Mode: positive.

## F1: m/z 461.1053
(201.016 10.0%) (C9H6NaO4+)
(219.026 14.7%) (C9H8NaO5+)
(243.027 4.8%) (C11H8NaO5+)
(273.037 3.0%) (C12H10NaO6+)
(291.047 38.0%) (C12H12NaO7+)
(309.058 71.1%) (C12H14NaO8+)
(309.094 3.4%) (C13H18NaO7+)
(336.021 4.9%)
(371.074 10.0%) (C17H16NaO8+)
(461.105 100.0%) (C20H22NaO11+ (precursor))
ID: Likely formula C20H22O11 ([M+Na]+, ion C20H22NaO11+). (p = 0.95). RT = 2.0 min

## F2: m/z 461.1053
(201.015 4.7%)
(219.026 10.6%) (C9H8NaO5+)
(243.026 4.1%)
(273.037 1.6%) (C12H10NaO6+)
(291.047 30.5%) (C12H12NaO7+)
(309.058 39.8%) (C12H14NaO8+)
(371.074 7.3%) (C17H16NaO8+)
(461.105 100.0%) (C20H22NaO11+ (precursor))
ID: Likely formula C20H22O11 ([M+Na]+, ion C20H22NaO11+). (p = 0.96). RT = 4.0 min

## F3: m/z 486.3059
(70.066 54.3%) (C4H8N+)
(121.101 12.3%) (C9H13+)
(128.071 9.7%) (C6H10NO2+)
(130.086 31.4%) (C6H12NO2+)
(177.164 15.2%) (C13H21+)
(256.118 12.7%) (C12H18NO5+)
(274.128 54.0%) (C12H20NO6+)
(292.139 22.6%) (C12H22NO7+)
(468.295 11.9%) (C25H42NO7+)
(486.306 100.0%) (C25H44NO8+ (precursor))
ID: Best ion formula, uncertain: C25H44NO8+. (p = 0.81). RT = 4.4 min

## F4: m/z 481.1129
(123.044 30.4%) (C7H7O2+)
(165.055 19.2%) (C9H9O3+)
(317.065 100.0%) (C16H13O7+)
(343.081 66.7%) (C18H15O7+)
(345.060 87.8%) (C17H13O8+)
(369.060 8.3%) (C19H13O8+)
(387.072 11.4%) (C19H15O9+)
(421.091 29.9%) (C23H17O8+)
(463.104 14.1%) (C25H19O9+)
(481.112 41.6%) (C25H21O10+ (precursor))
ID: Composition C25H21O10+; not identified further. (p = 0.98). RT = 4.5 min

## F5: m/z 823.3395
(138.091 82.3%) (C8H12NO+)
(180.102 46.4%) (C10H14NO2+)
(303.133 33.1%) (C13H21NO7+•)
(369.144 77.8%) (C20H21N2O5+)
(494.189 54.3%) (C20H32NO13+)
(518.191 89.3%)
(536.203 49.0%) (C28H30N3O8+)
(611.250 35.3%)
(629.260 100.0%)
(661.286 51.4%)
ID: Likely formula C41H50N4O14 ([M+H]+, ion C41H51N4O14+). (p = 0.99). RT = 4.8 min

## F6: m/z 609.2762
(85.029 51.2%) (C4H5O2+)
(91.039 43.4%) (C3H7O3+)
(97.029 26.5%) (C5H5O2+)
(127.039 27.4%) (C6H7O3+)
(147.117 51.4%) (C11H15+)
(165.127 49.4%) (C11H17O+)
(183.065 22.5%) (C9H11O4+)
(229.143 40.6%) (C12H21O4+)
(267.159 69.2%) (C15H23O4+)
(285.169 100.0%) (C15H25O5+)
ID: Composition C27H45O15+; not identified further. (p = 0.98). RT = 5.0 min

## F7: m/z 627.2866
(147.117 7.7%) (C11H15+)
(165.128 10.9%) (C11H17O+)
(229.143 7.0%) (C12H21O4+)
(267.159 44.9%) (C15H23O4+)
(285.169 100.0%) (C15H25O5+)
(317.066 7.1%) (C16H13O7+)
(318.069 4.8%)
(319.071 7.1%)
ID: Composition C27H47O16+; not identified further. (p = 0.96). RT = 5.0 min

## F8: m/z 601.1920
(231.065 7.4%) (C13H11O4+)
(249.075 13.0%) (C13H13O5+)
(353.138 100.0%) (C21H21O5+)
(601.190 10.4%) (C30H33O13+ (precursor))
ID: Formula C30H32O13 ([M+H]+), rings plus double bonds: 15. No structure assigned. RT = 6.1 min

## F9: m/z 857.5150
(283.019 100.0%) (C6H13NaO9P+)
(336.135 5.4%)
(336.172 8.5%)
(575.505 18.6%)
(597.487 4.6%)
(857.511 11.7%) (C43H79NaO13P+ (precursor))
ID: Likely formula C43H79O13P ([M+Na]+, ion C43H79NaO13P+). Likely class: Glycerophospholipids. (p = 0.95). RT = 7.1 min

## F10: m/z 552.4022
(86.097 4.8%) (C5H12N+)
(104.107 80.7%) (C5H14NO+)
(184.073 100.0%) (C5H15NO4P+)
(534.392 8.5%) (C28H57NO6P+)
(552.404 46.1%) (C28H59NO7P+ (precursor))
ID: Lipid: LPC 20:0 (C28H58NO7P, [M+H]+). RT = 7.3 min

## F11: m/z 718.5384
(57.071 6.0%) (C4H9+)
(83.086 7.4%) (C6H11+)
(85.102 4.4%) (C6H13+)
(95.086 10.2%) (C7H11+)
(109.101 6.8%) (C8H13+)
(239.237 5.5%) (C16H31O+)
(336.188 12.3%)
(339.289 4.4%)
(427.881 4.7%)
(577.519 100.0%) (C37H69O4+)
ID: phosphatidylethanolamine; PE 34:1; C39H76NO8P; [M+H]+. RT = 8.6 min

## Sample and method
Organism or sample type: Tephrosia virginiana
MS platform: Orbitrap Fusion
Setting: botanical garden, adult live plants
Title: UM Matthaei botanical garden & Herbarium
Keywords: Plant peptides
